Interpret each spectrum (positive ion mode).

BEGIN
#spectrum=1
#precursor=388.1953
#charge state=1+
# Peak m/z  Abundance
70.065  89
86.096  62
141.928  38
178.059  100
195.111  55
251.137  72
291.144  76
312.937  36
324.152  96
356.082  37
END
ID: Likely formula C17H27N5O4 ([M+Na]+, ion C17H27N5NaO4+). Estimated probability 0.94. Elutes at 8.6 min. Energy setting: 50.
Peak assignments: 70.065 C4H8N+; 86.096 C5H12N+; 178.059 C6H9N3NaO2+; 195.111 C8H16N2NaO2+
Candidates for C17H27N5O4 [M+Na]+, with the chance of each: CCC(C)C(N)C(=O)NC(Cc1cnc[nH]1)C(=O)N1CCCC1C(=O)O, p=0.16; CC(C)CC(N)C(=O)NC(Cc1cnc[nH]1)C(=O)N1CCCC1C(=O)O, p=0.06; something else, p=0.78

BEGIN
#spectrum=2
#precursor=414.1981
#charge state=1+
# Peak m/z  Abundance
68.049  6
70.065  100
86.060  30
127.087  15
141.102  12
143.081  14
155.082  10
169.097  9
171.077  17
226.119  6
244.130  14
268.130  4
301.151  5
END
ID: Likely formula C17H27N5O7 ([M+H]+, ion C17H28N5O7+). Likely class: Polypeptides. Estimated probability 0.99. Elutes at 8.7 min. Energy setting: 50.
Peak assignments: 68.049 C4H6N+; 70.065 C4H8N+; 86.060 C4H8NO+; 127.087 C6H11N2O+; 141.102 C7H13N2O+; 143.081 C6H11N2O2+; 155.082 C7H11N2O2+; 169.097 C8H13N2O2+; 171.077 C7H11N2O3+; 226.119 C10H16N3O3+; 268.130 C12H18N3O4+; 301.151 C12H21N4O5+
Candidates for C17H27N5O7 [M+H]+, with the chance of each: CC(NC(=O)C1CCCN1C(=O)CNC(=O)C1CC(O)CN1)C(=O)NCC(=O)O (in silico), p=0.17; something else, p=0.83

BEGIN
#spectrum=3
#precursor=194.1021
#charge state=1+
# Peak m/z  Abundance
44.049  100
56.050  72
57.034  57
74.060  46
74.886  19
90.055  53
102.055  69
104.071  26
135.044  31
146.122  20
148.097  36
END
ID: Likely formula C7H15NO5 ([M+H]+, ion C7H16NO5+). Likely class: Carboxylic acids and derivatives. Estimated probability 0.94. Elutes at 8.5 min. Energy setting: 50.
Peak assignments: 44.049 C2H6N+; 56.050 C3H6N+; 57.034 C3H5O+; 74.060 C3H8NO+; 90.055 C3H8NO2+; 102.055 C4H8NO2+ (loss of C3H8O3); 104.071 C4H10NO2+ (loss of C3H6O3); 148.097 C6H14NO3+ (loss of CH2O2)
Candidates for C7H15NO5 [M+H]+, with the chance of each: CC(NCC(O)C(O)CO)C(=O)O, p=0.32; CC(NC(CO)(CO)CO)C(=O)O, p=0.16; CC(O)C(=O)NC(CO)(CO)CO, p=0.04; something else, p=0.48

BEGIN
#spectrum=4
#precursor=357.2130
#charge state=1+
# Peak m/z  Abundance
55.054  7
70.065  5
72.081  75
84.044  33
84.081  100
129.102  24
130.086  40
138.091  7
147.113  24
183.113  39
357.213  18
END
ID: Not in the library, but it fragments like PyroGlu-Pro-Lys (NCCCCC(NC(=O)C1CCCN1C(=O)C1CCC(=O)N1)C(=O)O) offset by +2.0157 = +H2. Likely C16H28N4O5, observed as [M+H]+. Most simply two more hydrogens (a reduced form), position undetermined. The link is tentative. Elutes at 8.5 min. Energy setting: 50.
Peak assignments: 70.065 C4H8N+; 72.081 C4H10N+; 84.044 C4H6NO+; 84.081 C5H10N+; 129.102 C6H13N2O+; 130.086 C6H12NO2+; 147.113 C6H15N2O2+; 183.113 C9H15N2O2+; 357.213 precursor

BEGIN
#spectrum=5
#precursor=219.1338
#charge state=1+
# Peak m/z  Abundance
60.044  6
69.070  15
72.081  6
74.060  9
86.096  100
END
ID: Likely formula C9H18N2O4 ([M+H]+, ion C9H19N2O4+). Likely class: Carboxylic acids and derivatives. Estimated probability 0.99. Elutes at 8.6 min. Energy setting: 50.
Peak assignments: 60.044 C2H6NO+; 69.070 C5H9+; 72.081 C4H10N+; 74.060 C3H8NO+; 86.096 C5H12N+
Candidates for C9H18N2O4 [M+H]+, with the chance of each: isoleucylserine, CCC(C)C(N)C(=O)NC(CO)C(=O)O, p=0.26; Leu-Ser, CC(C)CC(N)C(=O)NC(CO)C(=O)O, p=0.06; something else, p=0.68

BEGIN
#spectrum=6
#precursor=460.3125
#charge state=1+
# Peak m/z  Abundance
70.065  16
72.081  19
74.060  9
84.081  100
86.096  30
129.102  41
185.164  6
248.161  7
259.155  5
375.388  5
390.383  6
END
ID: Likely formula C21H41N5O6 ([M+H]+, ion C21H42N5O6+). Likely class: Polypeptides. Estimated probability 0.99. Elutes at 8.8 min. Energy setting: 50.
Peak assignments: 70.065 C4H8N+; 72.081 C4H10N+; 74.060 C3H8NO+; 84.081 C5H10N+; 86.096 C5H12N+; 129.102 C6H13N2O+; 185.164 C10H21N2O+

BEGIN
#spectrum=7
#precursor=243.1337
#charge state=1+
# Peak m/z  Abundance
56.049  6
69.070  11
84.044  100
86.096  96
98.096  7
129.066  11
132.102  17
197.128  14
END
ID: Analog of Pyroglutamylvaline (CC(C)C(NC(=O)C1CCC(=O)N1)C(=O)O); mass difference +14.0157, +CH2. Ion C11H19N2O4+, neutral C11H18N2O4. The formula is firmer than the structure. Elutes at 8.6 min. Energy setting: 50.
Peak assignments: 56.049 C3H6N+; 69.070 C5H9+; 84.044 C4H6NO+; 86.096 C5H12N+; 129.066 C5H9N2O2+; 132.102 C6H14NO2+; 197.128 C10H17N2O2+ (loss of CH2O2)

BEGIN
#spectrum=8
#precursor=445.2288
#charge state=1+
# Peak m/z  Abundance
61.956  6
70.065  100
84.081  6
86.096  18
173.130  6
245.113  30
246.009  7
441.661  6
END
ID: Likely formula C19H32N4O8 ([M+H]+, ion C19H33N4O8+). Likely class: Polypeptides. Estimated probability 0.99. Elutes at 8.7 min. Energy setting: 50.
Peak assignments: 70.065 C4H8N+; 84.081 C5H10N+; 86.096 C5H12N+; 245.113 C10H17N2O5+

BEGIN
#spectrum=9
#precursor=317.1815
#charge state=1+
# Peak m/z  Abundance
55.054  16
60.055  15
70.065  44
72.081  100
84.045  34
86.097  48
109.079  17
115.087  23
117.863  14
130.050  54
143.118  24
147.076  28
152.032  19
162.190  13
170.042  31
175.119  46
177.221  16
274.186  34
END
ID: Likely formula C13H24N4O5 ([M+H]+, ion C13H25N4O5+). Estimated probability 0.94. Elutes at 8.6 min. Energy setting: 50.
Peak assignments: 55.054 C4H7+; 70.065 C4H8N+; 72.081 C4H10N+; 84.045 C4H6NO+; 86.097 C5H12N+; 115.087 C5H11N2O+; 130.050 C5H8NO3+; 143.118 C7H15N2O+; 147.076 C5H11N2O3+; 175.119 C6H15N4O2+

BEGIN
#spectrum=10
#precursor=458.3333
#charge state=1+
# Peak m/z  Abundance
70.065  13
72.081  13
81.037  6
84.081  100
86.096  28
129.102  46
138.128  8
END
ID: The ion is C22H44N5O5+. Likely class: Polypeptides. Estimated probability 1.00. Elutes at 8.7 min. Energy setting: 50.
Peak assignments: 70.065 C4H8N+; 72.081 C4H10N+; 84.081 C5H10N+; 86.096 C5H12N+; 129.102 C6H13N2O+; 138.128 C9H16N+

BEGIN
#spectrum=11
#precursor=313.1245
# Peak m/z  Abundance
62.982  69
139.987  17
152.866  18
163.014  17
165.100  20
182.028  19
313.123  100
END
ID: No annotation. Elutes at 8.6 min. Energy setting: 50.

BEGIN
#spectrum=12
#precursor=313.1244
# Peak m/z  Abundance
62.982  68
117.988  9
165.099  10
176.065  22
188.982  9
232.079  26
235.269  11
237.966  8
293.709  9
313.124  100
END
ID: Unknown. Elutes at 8.5 min. Energy setting: 50.

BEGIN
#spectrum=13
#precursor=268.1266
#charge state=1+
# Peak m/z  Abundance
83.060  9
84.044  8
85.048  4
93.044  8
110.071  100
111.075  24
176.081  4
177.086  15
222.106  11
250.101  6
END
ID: The ion is C10H19N3NaO4+. This ion alone may not settle the call. Estimated probability 0.95. Elutes at 8.6 min. Energy setting: 50.
Peak assignments: 83.060 C4H7N2+; 84.044 C4H6NO+; 93.044 C5H5N2+; 110.071 C5H8N3+; 176.081 C9H10N3O+ (loss of CH9NaO3)

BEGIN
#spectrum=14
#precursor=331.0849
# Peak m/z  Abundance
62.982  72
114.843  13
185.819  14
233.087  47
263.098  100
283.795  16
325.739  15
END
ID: Unknown. Elutes at 8.5 min. Energy setting: 50.

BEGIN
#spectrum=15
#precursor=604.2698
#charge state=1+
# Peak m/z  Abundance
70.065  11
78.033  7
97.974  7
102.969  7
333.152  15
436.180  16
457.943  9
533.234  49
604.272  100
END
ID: Likely formula C25H39N7O9 ([M+Na]+, ion C25H39N7NaO9+). Likely class: Polypeptides. Estimated probability 0.94. Elutes at 8.7 min. Energy setting: 50.
Peak assignments: 70.065 C4H8N+; 436.180 C17H27N5NaO7+; 604.272 precursor

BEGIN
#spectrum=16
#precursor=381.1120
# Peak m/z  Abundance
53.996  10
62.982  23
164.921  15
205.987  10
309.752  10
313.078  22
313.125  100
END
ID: No annotation. Elutes at 8.5 min. Energy setting: 50.

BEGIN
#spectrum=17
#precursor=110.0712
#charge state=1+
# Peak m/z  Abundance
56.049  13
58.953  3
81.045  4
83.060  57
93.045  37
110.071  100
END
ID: The ion is C5H8N3+. Possibly formed in the source. Estimated probability 1.00. Elutes at 8.7 min. Energy setting: 50.
Peak assignments: 56.049 C3H6N+ (loss of C2H2N2); 81.045 C4H5N2+ (loss of CH3N); 83.060 C4H7N2+ (loss of HCN); 93.045 C5H5N2+ (loss of NH3); 110.071 precursor

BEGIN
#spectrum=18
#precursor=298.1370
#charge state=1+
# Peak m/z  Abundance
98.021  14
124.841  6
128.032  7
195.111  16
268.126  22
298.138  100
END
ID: Likely formula C11H21N3O5 ([M+Na]+, ion C11H21N3NaO5+). Estimated probability 0.99. Elutes at 8.5 min. Energy setting: 50.
Peak assignments: 98.021 C2H5NNaO2+; 128.032 C3H7NNaO3+; 195.111 C8H16N2NaO2+; 268.126 C10H19N3NaO4+ (loss of CH2O); 298.138 precursor
Candidates for C11H21N3O5 [M+Na]+, with the chance of each: Ser-Ile-Gly, CCC(C)C(NC(=O)C(N)CO)C(=O)NCC(=O)O, p=0.13; Ser-Leu-Gly, CC(C)CC(NC(=O)C(N)CO)C(=O)NCC(=O)O, p=0.06; something else, p=0.81

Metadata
Organism or sample type: Escherichia coli
Mass spectrometer: Thermo Orbitrap Exploris 240
This injection: time: 4 h; strain: clinical isolate; material: culture supernatant; dose: 4x MIC
Project: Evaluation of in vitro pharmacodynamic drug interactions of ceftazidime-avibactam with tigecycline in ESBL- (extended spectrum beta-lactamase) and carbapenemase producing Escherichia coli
